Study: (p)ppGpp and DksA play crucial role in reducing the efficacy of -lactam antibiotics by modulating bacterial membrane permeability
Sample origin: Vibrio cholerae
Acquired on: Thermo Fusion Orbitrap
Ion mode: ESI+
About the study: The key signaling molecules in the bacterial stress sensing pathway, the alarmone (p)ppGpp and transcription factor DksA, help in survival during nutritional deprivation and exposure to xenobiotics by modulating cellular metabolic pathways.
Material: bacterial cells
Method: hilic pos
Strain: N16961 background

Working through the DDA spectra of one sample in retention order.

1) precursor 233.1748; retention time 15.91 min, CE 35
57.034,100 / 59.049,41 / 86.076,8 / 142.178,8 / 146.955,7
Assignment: Ion formula C12H25O4+; adduct and structure open. (p = 0.97).
Ranked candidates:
  3-[3-(3-prop-2-enoxypropoxy)propoxy]propan-1-ol, C=CCOCCCOCCCOCCCO as [M+H]+ 6%
  Tetrapropylene glycol, CC(O)COC(C)COC(C)COC(C)CO as [M+H-H2O]+ 6%
  CC=COC(C)COCC(C)OCC(C)O as [M+H]+ (in silico) 3%
  other 85%
Peak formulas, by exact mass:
  m/z 59.049 C3H7O+ loss of C9H18O3
  m/z 57.034 C3H5O+ loss of C9H20O3

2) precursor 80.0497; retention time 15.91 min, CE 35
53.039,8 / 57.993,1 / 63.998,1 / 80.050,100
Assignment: Ion formula C5H6N+; adduct and structure open. May be an in-source fragment. (p = 0.99).
Peak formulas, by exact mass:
  m/z 80.050 precursor
  m/z 53.039 C4H5+ loss of HCN

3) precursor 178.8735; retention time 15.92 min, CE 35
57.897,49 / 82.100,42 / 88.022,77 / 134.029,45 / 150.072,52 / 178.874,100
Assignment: No annotation.
